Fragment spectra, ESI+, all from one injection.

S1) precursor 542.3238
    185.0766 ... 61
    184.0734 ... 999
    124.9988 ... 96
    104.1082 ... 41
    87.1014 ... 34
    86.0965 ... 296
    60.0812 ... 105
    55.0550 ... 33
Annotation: Level 3: LPC 20:5 | C28H48NO7P | [M+H]+. RT = 1.2 min.
Peaks:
60.0812 = C3H10N+
86.0965 = C5H12N+
124.9988 = C2H6O4P+
184.0734 = C5H15NO4P+

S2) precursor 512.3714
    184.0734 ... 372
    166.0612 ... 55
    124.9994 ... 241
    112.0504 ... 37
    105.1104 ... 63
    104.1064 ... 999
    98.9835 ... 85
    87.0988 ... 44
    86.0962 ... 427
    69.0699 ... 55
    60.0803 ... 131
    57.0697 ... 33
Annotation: Ion formula C25H55NO7P+; adduct and structure open. Likely class: Glycerophospholipids. (p = 0.94). RT = 2.2 min.
Peaks:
60.0803 = C3H10N+
69.0699 = C5H9+
86.0962 = C5H12N+
98.9835 = H4O4P+
104.1064 = C5H14NO+
124.9994 = C2H6O4P+
184.0734 = C5H15NO4P+

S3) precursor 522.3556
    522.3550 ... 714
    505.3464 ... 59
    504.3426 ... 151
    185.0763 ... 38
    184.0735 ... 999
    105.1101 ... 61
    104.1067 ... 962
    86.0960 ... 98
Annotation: Fragments are those of a lysophosphatidylcholine. Mass fits LPC 18:1, C26H52NO7P, as [M+H]+. RT = 2.9 min.
Peaks:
86.0960 = C5H12N+
104.1067 = C5H14NO+
184.0735 = C5H15NO4P+
504.3426 = C26H51NO6P+ loss of H2O
522.3550 = C26H53NO7P+ precursor

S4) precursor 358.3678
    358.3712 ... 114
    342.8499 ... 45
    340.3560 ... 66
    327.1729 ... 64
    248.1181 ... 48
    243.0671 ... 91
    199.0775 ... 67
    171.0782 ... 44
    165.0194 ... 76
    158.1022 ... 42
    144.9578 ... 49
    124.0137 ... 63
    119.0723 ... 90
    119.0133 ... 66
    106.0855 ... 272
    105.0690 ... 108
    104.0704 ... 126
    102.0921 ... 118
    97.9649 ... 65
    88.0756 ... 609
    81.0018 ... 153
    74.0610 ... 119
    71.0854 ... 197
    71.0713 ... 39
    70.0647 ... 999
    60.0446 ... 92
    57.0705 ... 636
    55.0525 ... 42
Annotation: Ion formula C22H48NO2+; adduct and structure open. (p = 1.00). RT = 3.8 min.
Peaks:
57.0705 = C4H9+
71.0854 = C5H11+
340.3560 = C22H46NO+ loss of H2O
358.3712 = C22H48NO2+ precursor

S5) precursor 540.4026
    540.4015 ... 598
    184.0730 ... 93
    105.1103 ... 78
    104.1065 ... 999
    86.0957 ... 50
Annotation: Ion formula C27H59NO7P+; adduct and structure open. Likely class: Glycerophospholipids. (p = 1.00). RT = 4.1 min.
Peaks:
86.0957 = C5H12N+
104.1065 = C5H14NO+
184.0730 = C5H15NO4P+
540.4015 = C27H59NO7P+ precursor

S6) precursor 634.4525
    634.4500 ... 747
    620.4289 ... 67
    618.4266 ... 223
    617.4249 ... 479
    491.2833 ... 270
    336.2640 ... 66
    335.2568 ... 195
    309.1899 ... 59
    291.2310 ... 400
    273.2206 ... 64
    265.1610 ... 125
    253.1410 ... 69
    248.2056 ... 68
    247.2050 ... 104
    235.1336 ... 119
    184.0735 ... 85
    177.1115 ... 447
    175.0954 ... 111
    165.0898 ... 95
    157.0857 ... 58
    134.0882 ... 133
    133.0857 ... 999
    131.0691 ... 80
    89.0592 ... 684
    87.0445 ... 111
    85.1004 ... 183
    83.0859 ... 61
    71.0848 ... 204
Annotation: Tentative: Nonoxynol-9 (C33H60O10, [M+NH4]+), CCCCCCCCCc1ccc(OCCOCCOCCOCCOCCOCCOCCOCCOCCO)cc1, or a close isomer. Class: Phenol ethers. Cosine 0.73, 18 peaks. RT = 4.1 min.
Peaks:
71.0848 = C5H11+
85.1004 = C6H13+
87.0445 = C4H7O2+
89.0592 = C4H9O2+
133.0857 = C6H13O3+
175.0954 = C8H15O4+
177.1115 = C8H17O4+
247.2050 = C17H27O+
273.2206 = C19H29O+
291.2310 = C19H31O2+
335.2568 = C21H35O3+
491.2833 = C24H43O10+
617.4249 = C33H61O10+ loss of NH3
634.4500 = C33H64NO10+ precursor

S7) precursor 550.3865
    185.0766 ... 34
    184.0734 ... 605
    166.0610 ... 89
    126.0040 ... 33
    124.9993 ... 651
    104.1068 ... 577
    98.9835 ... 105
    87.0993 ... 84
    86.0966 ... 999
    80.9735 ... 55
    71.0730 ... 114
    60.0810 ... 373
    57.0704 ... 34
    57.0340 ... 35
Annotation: Fragments are those of a lysophosphatidylcholine. Mass fits LPC 20:1, C28H56NO7P, as [M+H]+. RT = 4.6 min.
Peaks:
60.0810 = C3H10N+
80.9735 = H2O3P+
86.0966 = C5H12N+
98.9835 = H4O4P+
104.1068 = C5H14NO+
124.9993 = C2H6O4P+
184.0734 = C5H15NO4P+

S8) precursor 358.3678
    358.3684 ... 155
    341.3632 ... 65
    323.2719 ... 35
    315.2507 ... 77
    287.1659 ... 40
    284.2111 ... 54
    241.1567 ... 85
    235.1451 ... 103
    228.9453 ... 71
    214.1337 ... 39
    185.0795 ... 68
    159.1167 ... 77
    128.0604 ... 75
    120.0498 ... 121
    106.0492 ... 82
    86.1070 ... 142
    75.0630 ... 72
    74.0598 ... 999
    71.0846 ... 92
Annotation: Ion formula C22H48NO2+; adduct and structure open. (p = 0.91). RT = 5.2 min.
Peaks:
71.0846 = C5H11+
74.0598 = C3H8NO+
358.3684 = C22H48NO2+ precursor
Structure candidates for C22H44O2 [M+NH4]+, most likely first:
Butyl stearate, CCCCCCCCCCCCCCCCCC(=O)OCCCC (0.15)
behenic-acid, CCCCCCCCCCCCCCCCCCCCCC(=O)O (0.04)
something else (0.81)

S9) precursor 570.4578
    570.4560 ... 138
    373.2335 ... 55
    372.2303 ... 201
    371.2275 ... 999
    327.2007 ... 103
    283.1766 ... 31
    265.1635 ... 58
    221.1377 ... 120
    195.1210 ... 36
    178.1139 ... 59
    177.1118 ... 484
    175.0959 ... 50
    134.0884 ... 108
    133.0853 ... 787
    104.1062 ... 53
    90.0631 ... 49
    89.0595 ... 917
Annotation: C29H64NO9+; most likely C29H60O9 as [M+NH4]+. No structure assigned. Likely class: Organooxygen compounds. (p = 0.94). RT = 5.2 min.
Peaks:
89.0595 = C4H9O2+
133.0853 = C6H13O3+
175.0959 = C8H15O4+
177.1118 = C8H17O4+
221.1377 = C10H21O5+
265.1635 = C12H25O6+
327.2007 = C14H31O8+
371.2275 = C16H35O9+
570.4560 = C29H64NO9+ precursor
Structure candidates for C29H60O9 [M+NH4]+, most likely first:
CCCCCCCCCCCC(C)OCCOCCOCCOCCOCCOCCOCCOCCO (0.26)
CCCCCCCCCCCCCOCCOCCOCCOCCOCCOCCOCCOCCO (0.14)
CCCCCCCCCCC(CC)OCCOCCOCCOCCOCCOCCOCCOCCO (in silico) (0.04)
CCCCCCC(CCCCCC)OCCOCCOCCOCCOCCOCCOCCOCCO (in silico) (0.03)
something else (0.53)

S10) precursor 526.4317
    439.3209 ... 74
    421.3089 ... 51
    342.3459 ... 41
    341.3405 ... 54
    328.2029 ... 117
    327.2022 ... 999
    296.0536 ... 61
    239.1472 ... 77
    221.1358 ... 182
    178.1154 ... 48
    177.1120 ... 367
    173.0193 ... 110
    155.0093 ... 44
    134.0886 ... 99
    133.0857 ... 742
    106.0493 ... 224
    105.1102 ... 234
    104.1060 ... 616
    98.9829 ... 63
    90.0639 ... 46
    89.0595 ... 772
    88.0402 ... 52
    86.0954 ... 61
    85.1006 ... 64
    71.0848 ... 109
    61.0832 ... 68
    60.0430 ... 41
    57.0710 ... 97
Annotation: Ion formula C27H60NO8+; adduct and structure open. (p = 0.93). RT = 5.4 min.
Peaks:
71.0848 = C5H11+
85.1006 = C6H13+
327.2022 = C14H31O8+

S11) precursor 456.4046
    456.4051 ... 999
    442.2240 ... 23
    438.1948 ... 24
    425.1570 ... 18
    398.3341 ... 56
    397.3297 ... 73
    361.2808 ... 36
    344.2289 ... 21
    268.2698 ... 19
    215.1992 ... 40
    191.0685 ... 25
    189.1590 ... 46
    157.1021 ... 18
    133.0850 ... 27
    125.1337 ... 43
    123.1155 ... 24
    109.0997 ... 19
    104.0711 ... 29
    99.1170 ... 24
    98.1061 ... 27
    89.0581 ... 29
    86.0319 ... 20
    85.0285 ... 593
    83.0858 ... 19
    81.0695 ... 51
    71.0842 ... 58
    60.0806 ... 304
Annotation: Fragments are those of a acylcarnitine. Mass fits CAR 20:0, C27H53NO4, as [M+H]+. RT = 5.6 min.
Peaks:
60.0806 = C3H10N+
81.0695 = C6H9+
85.0285 = C4H5O2+
99.1170 = C7H15+
104.0711 = C4H10NO2+
397.3297 = C24H45O4+ loss of C3H9N
456.4051 = C27H54NO4+ precursor

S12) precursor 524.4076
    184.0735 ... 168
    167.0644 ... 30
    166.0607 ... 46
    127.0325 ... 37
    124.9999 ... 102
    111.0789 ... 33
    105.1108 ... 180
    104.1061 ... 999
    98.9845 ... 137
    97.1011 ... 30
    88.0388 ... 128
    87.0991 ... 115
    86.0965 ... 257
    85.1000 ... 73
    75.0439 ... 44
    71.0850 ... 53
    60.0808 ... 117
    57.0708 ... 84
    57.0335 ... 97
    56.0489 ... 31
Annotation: Ion formula C27H59NO6P+; adduct and structure open. Likely class: Glycerophospholipids. (p = 1.00). RT = 5.6 min.
Peaks:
57.0335 = C3H5O+
57.0708 = C4H9+
60.0808 = C3H10N+
71.0850 = C5H11+
75.0439 = C3H7O2+
86.0965 = C5H12N+
88.0388 = C3H6NO2+
98.9845 = H4O4P+
104.1061 = C5H14NO+
124.9999 = C2H6O4P+
184.0735 = C5H15NO4P+

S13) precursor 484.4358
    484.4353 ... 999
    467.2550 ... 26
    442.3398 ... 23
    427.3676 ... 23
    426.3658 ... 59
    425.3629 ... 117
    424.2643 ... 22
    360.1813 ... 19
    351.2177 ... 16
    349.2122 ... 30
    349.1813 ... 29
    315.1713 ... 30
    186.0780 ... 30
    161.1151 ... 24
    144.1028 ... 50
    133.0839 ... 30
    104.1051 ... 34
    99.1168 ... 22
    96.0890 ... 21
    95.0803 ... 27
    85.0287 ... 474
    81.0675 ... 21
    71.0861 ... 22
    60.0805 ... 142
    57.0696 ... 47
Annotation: Lipid: CAR 22:0 (C29H57NO4, [M+H]+). The spectrum gives chain length, not branching or attachment site. RT = 6.5 min.
Peaks:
57.0696 = C4H9+
60.0805 = C3H10N+
71.0861 = C5H11+
85.0287 = C4H5O2+
99.1168 = C7H15+
144.1028 = C7H14NO2+
425.3629 = C26H49O4+ loss of C3H9N
484.4353 = C29H58NO4+ precursor

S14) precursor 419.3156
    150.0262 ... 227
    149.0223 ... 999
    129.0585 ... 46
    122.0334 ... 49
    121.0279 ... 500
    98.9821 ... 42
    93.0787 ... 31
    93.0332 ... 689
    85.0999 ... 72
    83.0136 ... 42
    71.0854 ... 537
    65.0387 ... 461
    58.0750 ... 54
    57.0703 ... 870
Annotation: Level 2: Diisononyl phthalate | C26H42O4 | [M+H]+ | CC(C)CCCCCCOC(=O)c1ccccc1C(=O)OCCCCCCC(C)C A positional isomer or stereoisomer could give the same spectrum. Belongs to Benzenoids > Benzene and substituted derivatives. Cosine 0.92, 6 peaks. RT = 9.7 min.
Peaks:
57.0703 = C4H9+
65.0387 = C5H5+
71.0854 = C5H11+
93.0332 = C6H5O+
121.0279 = C7H5O2+
149.0223 = C8H5O3+

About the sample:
Organism: Tunicata
Instrument: 6545 Q-TOF LC/MS
Preparation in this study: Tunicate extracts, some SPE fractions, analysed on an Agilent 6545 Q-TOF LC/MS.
Method: Agilent 6545 Q-TOF LC/MS
Material: tunicate
Dataset: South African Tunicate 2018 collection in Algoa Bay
